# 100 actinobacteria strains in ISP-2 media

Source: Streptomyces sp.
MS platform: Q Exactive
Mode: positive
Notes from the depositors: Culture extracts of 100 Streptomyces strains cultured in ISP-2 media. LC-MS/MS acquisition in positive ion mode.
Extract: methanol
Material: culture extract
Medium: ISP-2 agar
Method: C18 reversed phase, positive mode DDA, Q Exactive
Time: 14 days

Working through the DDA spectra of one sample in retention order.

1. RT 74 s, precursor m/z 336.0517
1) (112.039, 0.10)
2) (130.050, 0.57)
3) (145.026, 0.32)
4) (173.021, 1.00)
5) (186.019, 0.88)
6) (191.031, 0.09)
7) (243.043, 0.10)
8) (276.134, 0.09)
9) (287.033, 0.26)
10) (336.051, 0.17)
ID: Ion C13H15NNaO6S+, likely [M+Na]+ of C13H15NO6S; structure open. Class: Carboxylic acids and derivatives. Another ion of the same compound would help confirm this.
Peaks: 336.051 = C13H15NNaO6S+ (precursor); 191.031 = C8H8NaO4+; 173.021 = C8H6NaO3+; 145.026 = C7H6NaO2+; 130.050 = C5H8NO3+; 112.039 = C5H6NO2+

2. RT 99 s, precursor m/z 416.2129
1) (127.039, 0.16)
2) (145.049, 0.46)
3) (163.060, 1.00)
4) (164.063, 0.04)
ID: Ion C16H34NO11+, likely [M+NH4]+ of C16H30O11; structure open.
Chance of each structure for C16H30O11 [M+NH4]+: CCCCOC1OC(CO)C(OC2OC(CO)C(O)C(O)C2O)C(O)C1O (0.09); CC(C)(C)OC1OC(COC2OC(CO)C(O)C(O)C2O)C(O)C(O)C1O (0.04); none of these (0.87)
Peaks: 163.060 = C6H11O5+; 145.049 = C6H9O4+; 127.039 = C6H7O3+

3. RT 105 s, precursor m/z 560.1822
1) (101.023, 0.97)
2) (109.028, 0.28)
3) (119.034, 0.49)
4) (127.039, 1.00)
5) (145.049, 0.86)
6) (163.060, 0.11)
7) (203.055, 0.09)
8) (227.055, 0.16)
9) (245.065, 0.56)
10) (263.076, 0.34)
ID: Ion C20H34NO17+, likely [M+NH4]+ of C20H30O17; structure open.
Peaks: 263.076 = C10H15O8+; 245.065 = C10H13O7+; 227.055 = C10H11O6+; 203.055 = C8H11O6+; 163.060 = C6H11O5+; 145.049 = C6H9O4+; 127.039 = C6H7O3+; 119.034 = C4H7O4+; 109.028 = C6H5O2+; 101.023 = C4H5O3+

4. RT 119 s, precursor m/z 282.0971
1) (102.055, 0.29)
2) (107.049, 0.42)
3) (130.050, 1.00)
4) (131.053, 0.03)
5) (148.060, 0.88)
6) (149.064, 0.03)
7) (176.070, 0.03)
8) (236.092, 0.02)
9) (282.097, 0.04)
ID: Ion C13H16NO6+, likely [M+H]+ of C13H15NO6; structure open. Class: Carboxylic acids and derivatives.
Chance of each structure for C13H15NO6 [M+H]+: 4-Hydroxyphenylacetylglutamate, O=C(O)CCC(NC(=O)Cc1ccc(O)cc1)C(=O)O (0.44); none of these (0.56)
Peaks: 282.097 = C13H16NO6+ (precursor); 148.060 = C5H10NO4+; 130.050 = C5H8NO3+; 107.049 = C7H7O+; 102.055 = C4H8NO2+

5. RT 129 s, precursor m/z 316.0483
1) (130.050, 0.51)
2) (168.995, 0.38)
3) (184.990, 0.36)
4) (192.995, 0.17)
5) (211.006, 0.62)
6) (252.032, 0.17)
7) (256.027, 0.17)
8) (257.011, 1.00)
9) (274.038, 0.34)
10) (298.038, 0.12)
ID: Ion C12H14NO7S+, likely [M+H]+ of C12H13NO7S; structure open. Class: Carboxylic acids and derivatives.
Peaks: 298.038 = C12H12NO6S+ (H2O lost); 274.038 = C10H12NO6S+ (C2H2O lost); 257.011 = C10H9O6S+ (C2H5NO lost); 256.027 = C10H10NO5S+ (C2H4O2 lost); 252.032 = C11H10NO4S+ (CH2O2 + H2O lost); 211.006 = C9H7O4S+; 192.995 = C9H5O3S+; 184.990 = C7H5O4S+; 168.995 = C7H5O3S+; 130.050 = C5H8NO3+

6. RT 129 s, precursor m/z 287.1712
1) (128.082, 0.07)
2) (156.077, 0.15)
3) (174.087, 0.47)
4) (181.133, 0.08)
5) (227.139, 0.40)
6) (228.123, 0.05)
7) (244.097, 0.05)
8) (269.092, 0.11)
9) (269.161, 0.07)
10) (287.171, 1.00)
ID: Ion C12H23N4O4+, likely [M+H]+ of C12H22N4O4; structure open. Class: Carboxylic acids and derivatives.
Peaks: 287.171 = C12H23N4O4+ (precursor); 269.161 = C12H21N4O3+ (H2O lost); 228.123 = C11H18NO4+ (CH5N3 lost); 227.139 = C11H19N2O3+ (CH4N2O lost); 181.133 = C10H17N2O+; 174.087 = C6H12N3O3+; 156.077 = C6H10N3O2+; 128.082 = C5H10N3O+

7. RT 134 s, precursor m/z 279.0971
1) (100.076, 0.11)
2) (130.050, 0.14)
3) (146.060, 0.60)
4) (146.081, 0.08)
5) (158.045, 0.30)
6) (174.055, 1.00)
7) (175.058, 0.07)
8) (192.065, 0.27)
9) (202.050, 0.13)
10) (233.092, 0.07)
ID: Ion C13H15N2O5+, likely [M+H]+ of C13H14N2O5; structure open. Class: Organooxygen compounds.
Chance of each structure for C13H14N2O5 [M+H]+: 2-acetamido-4-(2-formamidophenyl)-4-oxobutanoic acid, CC(=O)NC(CC(=O)c1ccccc1NC=O)C(=O)O (in silico) (0.15); CC(=O)C(=O)NC(CC(=O)c1ccccc1N)C(=O)O (0.05); none of these (0.80)
Peaks: 233.092 = C12H13N2O3+ (CH2O2 lost); 202.050 = C11H8NO3+ (C2H7NO2 lost); 192.065 = C10H10NO3+ (C3H5NO2 lost); 174.055 = C10H8NO2+; 158.045 = C6H8NO4+; 146.060 = C9H8NO+; 130.050 = C5H8NO3+; 100.076 = C5H10NO+

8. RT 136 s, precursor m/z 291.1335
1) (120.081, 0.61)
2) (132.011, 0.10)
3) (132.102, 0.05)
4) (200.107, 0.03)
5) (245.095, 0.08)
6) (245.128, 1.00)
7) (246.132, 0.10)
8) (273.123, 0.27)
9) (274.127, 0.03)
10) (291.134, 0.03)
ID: Composition C15H19N2O4+; not identified further. Class: Carboxylic acids and derivatives.
Peaks: 291.134 = C15H19N2O4+ (precursor); 273.123 = C15H17N2O3+ (H2O lost); 245.128 = C14H17N2O2+ (CH2O2 lost); 132.102 = C6H14NO2+; 120.081 = C8H10N+

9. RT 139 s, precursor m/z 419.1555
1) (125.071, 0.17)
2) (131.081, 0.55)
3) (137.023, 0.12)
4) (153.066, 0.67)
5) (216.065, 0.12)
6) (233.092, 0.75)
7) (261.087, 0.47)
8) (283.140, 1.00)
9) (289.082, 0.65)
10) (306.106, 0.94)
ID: Ion C19H23N4O7+, likely [M+H]+ of C19H22N4O7; structure open. Class: Carboxylic acids and derivatives.
Peaks: 289.082 = C14H13N2O5+; 283.140 = C12H19N4O4+; 261.087 = C13H13N2O4+; 233.092 = C12H13N2O3+; 216.065 = C12H10NO3+; 153.066 = C7H9N2O2+; 137.023 = C7H5O3+; 131.081 = C5H11N2O2+; 125.071 = C6H9N2O+

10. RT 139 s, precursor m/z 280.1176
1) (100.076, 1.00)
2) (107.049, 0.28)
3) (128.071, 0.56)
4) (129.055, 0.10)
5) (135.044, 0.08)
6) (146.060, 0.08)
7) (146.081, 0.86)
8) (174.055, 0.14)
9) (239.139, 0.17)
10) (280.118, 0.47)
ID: Ion C14H18NO5+, likely [M+H]+ of C14H17NO5; structure open.
Peaks: 280.118 = C14H18NO5+ (precursor); 174.055 = C10H8NO2+; 146.081 = C6H12NO3+; 146.060 = C9H8NO+; 135.044 = C8H7O2+; 129.055 = C6H9O3+; 128.071 = C6H10NO2+; 107.049 = C7H7O+; 100.076 = C5H10NO+

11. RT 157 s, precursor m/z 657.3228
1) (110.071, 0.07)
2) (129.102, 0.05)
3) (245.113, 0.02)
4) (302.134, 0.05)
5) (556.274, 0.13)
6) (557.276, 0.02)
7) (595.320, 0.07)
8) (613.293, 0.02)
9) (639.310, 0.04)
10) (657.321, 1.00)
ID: Ion C30H46N6NaO9+, likely [M+Na]+ of C30H46N6O9; structure open.
Peaks: 657.321 = C30H46N6NaO9+ (precursor); 639.310 = C30H44N6NaO8+ (H2O lost); 613.293 = C28H42N6NaO8+ (C2H4O lost); 595.320 = C29H44N6NaO6+ (CH2O3 lost); 302.134 = C12H20N3O6+; 129.102 = C6H13N2O+; 110.071 = C5H8N3+

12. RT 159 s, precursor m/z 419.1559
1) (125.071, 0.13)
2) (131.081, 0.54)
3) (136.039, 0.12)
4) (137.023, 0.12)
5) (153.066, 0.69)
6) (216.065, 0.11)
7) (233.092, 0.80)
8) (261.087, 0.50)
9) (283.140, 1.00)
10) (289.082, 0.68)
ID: Ion C19H23N4O7+, likely [M+H]+ of C19H22N4O7; structure open. Class: Carboxylic acids and derivatives.
Peaks: 289.082 = C14H13N2O5+; 283.140 = C12H19N4O4+; 261.087 = C13H13N2O4+; 233.092 = C12H13N2O3+; 216.065 = C12H10NO3+; 153.066 = C7H9N2O2+; 137.023 = C7H5O3+; 136.039 = C7H6NO2+; 131.081 = C5H11N2O2+; 125.071 = C6H9N2O+
